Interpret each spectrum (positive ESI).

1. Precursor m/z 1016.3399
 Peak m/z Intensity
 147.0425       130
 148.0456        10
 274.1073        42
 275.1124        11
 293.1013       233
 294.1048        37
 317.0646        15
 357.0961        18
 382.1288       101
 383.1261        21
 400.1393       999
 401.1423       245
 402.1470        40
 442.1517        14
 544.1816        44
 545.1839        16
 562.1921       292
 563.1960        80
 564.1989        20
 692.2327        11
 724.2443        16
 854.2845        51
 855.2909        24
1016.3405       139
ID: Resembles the [M]+ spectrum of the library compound (COc1cc(-c2[o+]c3cccc(OC4OC(CO)C(O)C(O)C4O)c3cc2OC2OC(COC3OC(C)C(OC(=O)C=Cc4ccc(O)cc4)C(O)C3O)C(O)C(O)C2O)cc(O)c1O, m/z 917.2710); the precursor differs by +C5H9NO. (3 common, 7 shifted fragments) Ion formula C48H58NO23+. Treat the relationship as a lead only. Observed at 182 s.
Annotated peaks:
  1016.3405 precursor
  854.2845 C42H48NO18+
  400.1393 C21H22NO7+
  317.0646 C16H13O7+
  293.1013 C15H17O6+
  147.0425 C9H7O2+

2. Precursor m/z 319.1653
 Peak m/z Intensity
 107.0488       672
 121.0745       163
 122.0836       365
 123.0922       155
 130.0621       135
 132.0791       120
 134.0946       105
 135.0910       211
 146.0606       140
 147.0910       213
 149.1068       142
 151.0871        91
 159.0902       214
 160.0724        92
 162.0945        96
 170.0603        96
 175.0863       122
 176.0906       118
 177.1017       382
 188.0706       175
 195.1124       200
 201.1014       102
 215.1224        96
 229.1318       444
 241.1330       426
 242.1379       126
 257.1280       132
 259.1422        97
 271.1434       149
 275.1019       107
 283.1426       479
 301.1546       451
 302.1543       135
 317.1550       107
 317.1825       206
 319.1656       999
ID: C17H23N2O4+; most likely C17H22N2O4 as [M+H]+. No structure assigned. Observed at 187 s.
Annotated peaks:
  319.1656 precursor
  301.1546 C17H21N2O3+ loss of H2O
  283.1426 C17H19N2O2+ loss of 2 H2O
  275.1019 C14H15N2O4+ loss of C3H8
  271.1434 C16H19N2O2+ loss of CH4O2
  259.1422 C15H19N2O2+ loss of C2H4O2
  257.1280 C15H17N2O2+ loss of C2H6O2
  241.1330 C15H17N2O+ loss of C2H6O3
  229.1318 C14H17N2O+ loss of C3H6O3
  201.1014 C12H13N2O+
  195.1124 C10H15N2O2+
  188.0706 C11H10NO2+
  177.1017 C10H13N2O+
  176.0906 C7H14NO4+
  175.0863 C10H11N2O+
  170.0603 C11H8NO+
  159.0902 C10H11N2+
  149.1068 C9H13N2+
  135.0910 C8H11N2+
  134.0946 C9H12N+
  132.0791 C9H10N+
  122.0836 C7H10N2+•
  121.0745 C7H9N2+
  107.0488 C7H7O+

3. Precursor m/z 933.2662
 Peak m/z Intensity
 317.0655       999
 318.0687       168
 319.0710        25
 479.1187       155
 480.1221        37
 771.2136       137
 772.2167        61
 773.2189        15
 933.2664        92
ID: [M]+ of Petunidin-3-coumaroyl rutinoside-5-glucoside (C43H49O23); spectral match. COc1cc(-c2[o+]c3cc(O)cc(OC4OC(CO)C(O)C(O)C4O)c3cc2OC2OC(COC3OC(C)C(OC(=O)C=Cc4ccc(O)cc4)C(O)C3O)C(O)C(O)C2O)cc(O)c1O Stereochemistry is not determined. (Phenylpropanoids and polyketides / Flavonoids). Observed at 191 s.
Annotated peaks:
  933.2664 precursor
  317.0655 C16H13O7+

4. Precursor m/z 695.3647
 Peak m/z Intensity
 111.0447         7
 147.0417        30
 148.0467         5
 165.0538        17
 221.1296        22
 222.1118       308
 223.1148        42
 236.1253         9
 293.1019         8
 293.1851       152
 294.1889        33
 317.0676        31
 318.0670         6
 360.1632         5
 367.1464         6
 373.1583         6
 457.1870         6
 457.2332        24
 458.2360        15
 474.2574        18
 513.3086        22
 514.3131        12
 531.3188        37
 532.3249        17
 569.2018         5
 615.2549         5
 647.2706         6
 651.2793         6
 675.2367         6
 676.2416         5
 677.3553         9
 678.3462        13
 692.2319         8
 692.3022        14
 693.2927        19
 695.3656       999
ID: C37H51N4O9+; most likely C37H50N4O9 as [M+H]+. No structure assigned. Likely class: Phenols. Observed at 193 s.
Structure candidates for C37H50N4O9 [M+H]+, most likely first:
  NCCCN(CCCCN(CCCNC(=O)CCc1ccc(O)c(O)c1)C(=O)CCc1ccc(O)c(O)c1)C(=O)CCc1ccc(O)c(O)c1, p=19%
  O=C(CCc1ccc(O)c(O)c1)NCCCNCCCCN(CCCNC(=O)CCc1ccc(O)c(O)c1)C(=O)CCc1ccc(O)c(O)c1 (in silico), p=19%
  not listed, p=62%
Annotated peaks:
  695.3656 precursor
  513.3086 C33H41N2O3+
  474.2574 C25H36N3O6+
  458.2360 C22H36NO9+
  293.1851 C16H25N2O3+
  222.1118 C12H16NO3+
  165.0538 C9H9O3+

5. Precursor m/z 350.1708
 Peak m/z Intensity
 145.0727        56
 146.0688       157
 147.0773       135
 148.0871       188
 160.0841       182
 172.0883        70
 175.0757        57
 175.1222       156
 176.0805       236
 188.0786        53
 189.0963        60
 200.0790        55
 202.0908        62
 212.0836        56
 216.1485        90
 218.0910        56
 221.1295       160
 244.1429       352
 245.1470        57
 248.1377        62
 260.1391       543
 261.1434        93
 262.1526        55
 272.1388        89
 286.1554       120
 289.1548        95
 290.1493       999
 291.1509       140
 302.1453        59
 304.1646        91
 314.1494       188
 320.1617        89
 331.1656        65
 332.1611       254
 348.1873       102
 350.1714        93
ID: C17H24N3O5+; most likely C17H23N3O5 as [M+H]+. No structure assigned. Observed at 172 s.
Annotated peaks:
  350.1714 precursor
  332.1611 C17H22N3O4+ loss of H2O
  314.1494 C17H20N3O3+ loss of 2 H2O
  304.1646 C16H22N3O3+ loss of CH2O2
  290.1493 C15H20N3O3+ loss of C2H4O2
  289.1548 C16H21N2O3+ loss of CH3NO2
  286.1554 C16H20N3O2+ loss of CH2O2 + H2O
  272.1388 C15H18N3O2+ loss of C2H6O3
  262.1526 C14H20N3O2+ loss of C3H4O3
  260.1391 C14H18N3O2+ loss of C3H6O3
  248.1377 C13H18N3O2+
  244.1429 C14H18N3O+
  218.0910 C11H12N3O2+
  216.1485 C13H18N3+
  176.0805 C9H10N3O+
  175.1222 C11H15N2+
  175.0757 C11H11O2+
  148.0871 C8H10N3+

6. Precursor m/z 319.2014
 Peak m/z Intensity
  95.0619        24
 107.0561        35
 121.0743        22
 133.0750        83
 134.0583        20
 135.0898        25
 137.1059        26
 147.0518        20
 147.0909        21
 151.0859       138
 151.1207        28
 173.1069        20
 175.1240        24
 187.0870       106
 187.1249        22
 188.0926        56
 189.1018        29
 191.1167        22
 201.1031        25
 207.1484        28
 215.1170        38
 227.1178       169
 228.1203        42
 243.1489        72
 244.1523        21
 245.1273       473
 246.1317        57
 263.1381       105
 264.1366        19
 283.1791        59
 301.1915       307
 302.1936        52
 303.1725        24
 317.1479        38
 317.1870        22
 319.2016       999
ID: C18H27N2O3+; most likely C18H26N2O3 as [M+H]+. No structure assigned. Observed at 178 s.
Annotated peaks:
  319.2016 precursor
  301.1915 C18H25N2O2+ loss of H2O
  283.1791 C18H23N2O+ loss of 2 H2O
  263.1381 C14H19N2O3+ loss of C4H8
  245.1273 C14H17N2O2+ loss of C4H10O
  243.1489 C15H19N2O+ loss of C3H8O2
  215.1170 C13H15N2O+
  207.1484 C12H19N2O+
  191.1167 C11H15N2O+
  189.1018 C11H13N2O+
  188.0926 C11H12N2O+•
  187.0870 C11H11N2O+
  173.1069 C11H13N2+
  151.0859 C8H11N2O+
  137.1059 C8H13N2+
  135.0898 C8H11N2+
  134.0583 C8H8NO+
  133.0750 C8H9N2+
  121.0743 C7H9N2+

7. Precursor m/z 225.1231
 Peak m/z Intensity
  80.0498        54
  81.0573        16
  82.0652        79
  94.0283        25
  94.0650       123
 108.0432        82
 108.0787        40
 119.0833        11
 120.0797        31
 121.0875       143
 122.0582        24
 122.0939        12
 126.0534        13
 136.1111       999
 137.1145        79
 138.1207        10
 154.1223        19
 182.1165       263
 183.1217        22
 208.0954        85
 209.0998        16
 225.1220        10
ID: C11H17N2O3+; most likely C11H16N2O3 as [M+H]+. No structure assigned. Likely class: Carboxylic acids and derivatives. Observed at 203 s.
Annotated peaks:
  225.1220 precursor
  208.0954 C11H14NO3+ loss of NH3
  182.1165 C10H16NO2+ loss of HNCO
  136.1111 C9H14N+ loss of C2H3NO3
  121.0875 C8H11N+•
  108.0432 C6H6NO+
  94.0650 C6H8N+
  82.0652 C5H8N+
  80.0498 C5H6N+

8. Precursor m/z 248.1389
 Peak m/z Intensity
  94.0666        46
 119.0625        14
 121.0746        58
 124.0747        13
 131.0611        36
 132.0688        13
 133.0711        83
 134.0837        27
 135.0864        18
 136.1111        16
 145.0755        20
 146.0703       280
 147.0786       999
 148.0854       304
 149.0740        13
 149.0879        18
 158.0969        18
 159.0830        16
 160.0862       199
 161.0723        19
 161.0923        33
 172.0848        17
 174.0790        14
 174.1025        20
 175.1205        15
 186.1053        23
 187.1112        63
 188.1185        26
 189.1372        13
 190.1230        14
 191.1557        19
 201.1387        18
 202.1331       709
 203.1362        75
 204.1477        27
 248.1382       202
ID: C13H18N3O2+; most likely C13H17N3O2 as [M+H]+. No structure assigned. Observed at 197 s.
Annotated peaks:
  248.1382 precursor
  202.1331 C12H16N3+ loss of CH2O2
  160.0862 C9H10N3+ loss of C4H8O2
  148.0854 C8H10N3+
  146.0703 C8H8N3+
  121.0746 C7H9N2+

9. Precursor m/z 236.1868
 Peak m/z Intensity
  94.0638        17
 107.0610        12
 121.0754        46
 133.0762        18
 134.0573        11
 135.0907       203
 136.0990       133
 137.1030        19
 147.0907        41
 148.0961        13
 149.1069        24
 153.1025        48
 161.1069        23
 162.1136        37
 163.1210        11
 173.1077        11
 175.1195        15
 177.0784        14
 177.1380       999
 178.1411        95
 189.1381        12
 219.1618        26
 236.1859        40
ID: The ion is C12H22N5+. Observed at 165 s.
Annotated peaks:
  236.1859 precursor
  177.1380 C11H17N2+ loss of CH5N3
  136.0990 C8H12N2+•
  135.0907 C8H11N2+
  121.0754 C7H9N2+

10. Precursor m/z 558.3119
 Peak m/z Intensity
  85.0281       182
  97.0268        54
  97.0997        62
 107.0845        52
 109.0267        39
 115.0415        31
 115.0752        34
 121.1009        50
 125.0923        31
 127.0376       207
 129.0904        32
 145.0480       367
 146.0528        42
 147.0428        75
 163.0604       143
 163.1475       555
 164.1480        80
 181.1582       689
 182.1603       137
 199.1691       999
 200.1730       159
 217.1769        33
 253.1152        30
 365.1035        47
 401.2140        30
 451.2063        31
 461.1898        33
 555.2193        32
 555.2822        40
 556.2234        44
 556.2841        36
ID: C24H48NO13+; most likely C24H44O13 as [M+NH4]+. No structure assigned. Observed at 230 s.
Annotated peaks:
  199.1691 C12H23O2+
  181.1582 C12H21O+
  163.1475 C12H19+
  163.0604 C6H11O5+
  147.0428 C9H7O2+
  145.0480 C6H9O4+
  127.0376 C6H7O3+
  121.1009 C9H13+
  107.0845 C8H11+
  97.0997 C7H13+
  97.0268 C5H5O2+
  85.0281 C4H5O2+

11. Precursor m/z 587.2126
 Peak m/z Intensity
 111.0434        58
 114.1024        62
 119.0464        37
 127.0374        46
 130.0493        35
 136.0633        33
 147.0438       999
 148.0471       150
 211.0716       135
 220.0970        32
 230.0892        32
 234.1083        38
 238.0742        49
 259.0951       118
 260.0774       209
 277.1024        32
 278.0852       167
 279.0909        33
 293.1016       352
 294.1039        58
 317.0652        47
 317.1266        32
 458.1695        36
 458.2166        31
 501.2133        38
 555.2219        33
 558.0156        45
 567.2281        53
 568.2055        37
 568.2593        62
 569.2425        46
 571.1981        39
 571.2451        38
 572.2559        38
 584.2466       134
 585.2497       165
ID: Unknown. Observed at 169 s.

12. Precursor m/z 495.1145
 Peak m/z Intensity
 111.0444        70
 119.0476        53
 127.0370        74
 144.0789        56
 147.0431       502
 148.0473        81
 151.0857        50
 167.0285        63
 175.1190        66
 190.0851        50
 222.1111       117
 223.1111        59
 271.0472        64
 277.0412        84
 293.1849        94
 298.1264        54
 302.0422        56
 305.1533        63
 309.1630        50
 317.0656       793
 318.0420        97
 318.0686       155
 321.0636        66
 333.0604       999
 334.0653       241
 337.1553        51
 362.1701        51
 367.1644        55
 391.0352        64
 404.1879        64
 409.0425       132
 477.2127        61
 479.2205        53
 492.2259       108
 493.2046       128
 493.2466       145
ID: C22H23O13+; most likely C22H22O13 as [M+H]+. No structure assigned. Observed at 192 s.
Annotated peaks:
  333.0604 C16H13O8+
  317.0656 C16H13O7+
  223.1111 C16H15O+
  147.0431 C9H7O2+
  119.0476 C8H7O+
  111.0444 C6H7O2+

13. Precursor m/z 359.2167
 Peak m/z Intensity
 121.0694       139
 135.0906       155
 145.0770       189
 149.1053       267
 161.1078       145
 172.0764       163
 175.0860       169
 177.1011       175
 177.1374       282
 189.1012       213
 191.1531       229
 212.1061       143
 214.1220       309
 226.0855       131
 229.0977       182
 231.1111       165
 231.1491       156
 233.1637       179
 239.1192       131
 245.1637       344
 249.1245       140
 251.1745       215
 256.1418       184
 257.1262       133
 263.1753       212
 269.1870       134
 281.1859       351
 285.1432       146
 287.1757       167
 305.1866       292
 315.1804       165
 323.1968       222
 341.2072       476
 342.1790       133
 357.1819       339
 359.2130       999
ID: C17H31N2O6+; most likely C17H30N2O6 as [M+H]+. No structure assigned. Observed at 177 s.
Annotated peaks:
  359.2130 precursor
  341.2072 C17H29N2O5+ loss of H2O
  323.1968 C17H27N2O4+ loss of 2 H2O
  315.1804 C16H27O6+ loss of CH4N2
  305.1866 C17H25N2O3+ loss of 3 H2O
  287.1757 C17H23N2O2+ loss of H8O4
  285.1432 C13H21N2O5+ loss of C4H10O
  281.1859 C15H25N2O3+ loss of C2H6O3
  263.1753 C15H23N2O2+ loss of C2H8O4
  257.1262 C15H17N2O2+
  256.1418 C12H20N2O4+•
  251.1745 C14H23N2O2+
  245.1637 C15H21N2O+
  233.1637 C14H21N2O+
  231.1491 C14H19N2O+
  214.1220 C14H16NO+
  212.1061 C14H14NO+
  191.1531 C12H19N2+
  189.1012 C11H13N2O+
  177.1374 C11H17N2+
  177.1011 C10H13N2O+
  175.0860 C10H11N2O+
  149.1053 C9H13N2+
  135.0906 C8H11N2+

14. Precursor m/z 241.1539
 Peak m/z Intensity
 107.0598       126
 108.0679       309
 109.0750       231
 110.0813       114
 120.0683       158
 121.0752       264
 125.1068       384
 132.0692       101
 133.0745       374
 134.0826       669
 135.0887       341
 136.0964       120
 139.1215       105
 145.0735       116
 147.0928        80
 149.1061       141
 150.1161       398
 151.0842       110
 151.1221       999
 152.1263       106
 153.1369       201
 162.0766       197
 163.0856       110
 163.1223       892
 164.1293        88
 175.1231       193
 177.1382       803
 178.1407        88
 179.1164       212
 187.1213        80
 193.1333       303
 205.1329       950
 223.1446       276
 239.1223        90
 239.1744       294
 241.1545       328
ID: C12H21N2O3+; most likely C12H20N2O3 as [M+H]+. No structure assigned. Observed at 180 s.
Annotated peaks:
  241.1545 precursor
  223.1446 C12H19N2O2+ loss of H2O
  205.1329 C12H17N2O+ loss of 2 H2O
  193.1333 C11H17N2O+ loss of CH4O2
  187.1213 C12H15N2+ loss of 3 H2O
  179.1164 C10H15N2O+ loss of C2H6O2
  177.1382 C11H17N2+ loss of CH2O2 + H2O
  175.1231 C11H15N2+ loss of CH6O3
  163.1223 C10H15N2+ loss of C2H6O3
  163.0856 C9H11N2O+ loss of C3H10O2
  153.1369 C9H17N2+ loss of C3H4O3
  151.1221 C9H15N2+ loss of C3H6O3
  149.1061 C9H13N2+ loss of C3H8O3
  139.1215 C8H15N2+
  136.0964 C5H14NO3+
  134.0826 C8H10N2+•
  125.1068 C7H13N2+
  121.0752 C7H9N2+
  120.0683 C7H8N2+•
  109.0750 C6H9N2+
  108.0679 C6H8N2+•
  107.0598 C6H7N2+

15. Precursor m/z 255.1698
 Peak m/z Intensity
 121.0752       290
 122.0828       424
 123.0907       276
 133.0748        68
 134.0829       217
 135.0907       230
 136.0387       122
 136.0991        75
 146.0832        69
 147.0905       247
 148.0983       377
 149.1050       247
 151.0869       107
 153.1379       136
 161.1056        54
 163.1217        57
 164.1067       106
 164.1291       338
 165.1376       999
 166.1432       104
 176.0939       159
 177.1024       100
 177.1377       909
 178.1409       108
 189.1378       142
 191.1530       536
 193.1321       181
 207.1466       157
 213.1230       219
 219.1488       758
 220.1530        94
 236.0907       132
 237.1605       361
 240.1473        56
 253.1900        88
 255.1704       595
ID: C13H23N2O3+; most likely C13H22N2O3 as [M+H]+. No structure assigned. Observed at 196 s.
Annotated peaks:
  255.1704 precursor
  219.1488 C13H19N2O+ loss of 2 H2O
  213.1230 C10H17N2O3+ loss of C3H6
  207.1466 C12H19N2O+ loss of CH4O2
  193.1321 C11H17N2O+ loss of C2H6O2
  191.1530 C12H19N2+ loss of CH2O2 + H2O
  189.1378 C12H17N2+ loss of CH6O3
  177.1377 C11H17N2+ loss of C2H6O3
  177.1024 C10H13N2O+ loss of C3H10O2
  176.0939 C10H12N2O+•
  165.1376 C10H17N2+ loss of C3H6O3
  164.1291 C10H16N2+•
  164.1067 C10H14NO+ loss of C3H9NO2
  163.1217 C10H15N2+ loss of C3H8O3
  161.1056 C10H13N2+ loss of C3H10O3
  153.1379 C9H17N2+
  151.0869 C8H11N2O+
  148.0983 C9H12N2+•
  136.0387 C7H6NO2+
  135.0907 C8H11N2+
  134.0829 C8H10N2+•
  133.0748 C8H9N2+
  123.0907 C7H11N2+
  122.0828 C7H10N2+•
  121.0752 C7H9N2+

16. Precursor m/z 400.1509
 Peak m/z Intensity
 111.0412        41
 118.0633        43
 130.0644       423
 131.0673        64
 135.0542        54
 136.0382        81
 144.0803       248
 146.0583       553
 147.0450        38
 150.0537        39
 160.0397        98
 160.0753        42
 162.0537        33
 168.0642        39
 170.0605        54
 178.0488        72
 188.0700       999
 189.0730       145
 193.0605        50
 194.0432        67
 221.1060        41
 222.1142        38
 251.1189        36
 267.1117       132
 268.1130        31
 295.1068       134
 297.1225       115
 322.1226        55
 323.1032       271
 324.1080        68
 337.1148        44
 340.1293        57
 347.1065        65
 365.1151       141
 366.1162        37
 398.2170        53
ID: C20H22N3O6+; most likely C20H21N3O6 as [M+H]+. No structure assigned. Likely class: Carboxylic acids and derivatives. Observed at 200 s.
Annotated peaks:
  337.1148 C19H17N2O4+ loss of CH5NO2
  323.1032 C18H15N2O4+ loss of C2H7NO2
  297.1225 C17H17N2O3+
  295.1068 C17H15N2O3+
  267.1117 C16H15N2O2+
  221.1060 C15H13N2+
  194.0432 C9H8NO4+
  193.0605 C9H9N2O3+
  188.0700 C11H10NO2+
  178.0488 C9H8NO3+
  160.0753 C10H10NO+
  146.0583 C9H8NO+
  144.0803 C10H10N+
  136.0382 C7H6NO2+
  135.0542 C7H7N2O+
  130.0644 C9H8N+
  118.0633 C8H8N+

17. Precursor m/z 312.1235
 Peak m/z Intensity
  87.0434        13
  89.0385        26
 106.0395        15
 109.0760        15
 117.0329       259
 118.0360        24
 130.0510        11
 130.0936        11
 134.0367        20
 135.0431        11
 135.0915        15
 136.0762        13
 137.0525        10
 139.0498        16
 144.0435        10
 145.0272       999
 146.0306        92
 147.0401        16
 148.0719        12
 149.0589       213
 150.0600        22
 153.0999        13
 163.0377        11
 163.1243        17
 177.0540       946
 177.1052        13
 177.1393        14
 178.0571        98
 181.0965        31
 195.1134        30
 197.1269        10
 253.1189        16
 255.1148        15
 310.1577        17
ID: The ion is C18H18NO4+. Observed at 201 s.
Annotated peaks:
  177.0540 C10H9O3+
  149.0589 C9H9O2+
  145.0272 C9H5O2+
  117.0329 C8H5O+

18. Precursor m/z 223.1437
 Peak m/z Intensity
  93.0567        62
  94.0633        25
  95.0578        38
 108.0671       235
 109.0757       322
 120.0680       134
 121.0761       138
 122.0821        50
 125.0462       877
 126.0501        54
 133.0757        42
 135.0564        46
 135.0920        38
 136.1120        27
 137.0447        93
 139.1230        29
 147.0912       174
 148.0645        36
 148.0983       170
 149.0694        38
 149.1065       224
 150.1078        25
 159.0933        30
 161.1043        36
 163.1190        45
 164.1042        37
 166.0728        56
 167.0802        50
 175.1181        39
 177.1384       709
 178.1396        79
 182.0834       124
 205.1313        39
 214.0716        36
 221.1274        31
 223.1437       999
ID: The ion is C12H19N2O2+. Likely class: Carboxylic acids and derivatives. Observed at 168 s.
Annotated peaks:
  223.1437 precursor
  205.1313 C12H17N2O+ loss of H2O
  177.1384 C11H17N2+ loss of CH2O2
  167.0802 C8H11N2O2+ loss of C4H8
  149.1065 C9H13N2+ loss of C3H6O2
  149.0694 C8H9N2O+ loss of C4H10O
  148.0983 C9H12N2+•
  135.0920 C8H11N2+ loss of C4H8O2
  133.0757 C8H9N2+ loss of C4H10O2
  125.0462 C6H7NO2+•
  121.0761 C7H9N2+
  120.0680 C7H8N2+•
  109.0757 C6H9N2+
  108.0671 C6H8N2+•

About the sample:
Source: Solanum tuberosum
MS platform: maXis
Preparation in this study: C18 reversed-phase UHPLC on a Bruker maXis Impact, positive polarity, LC-MS and LC-MS/MS.
Sample: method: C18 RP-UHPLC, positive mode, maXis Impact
Data set: Food potato 2018
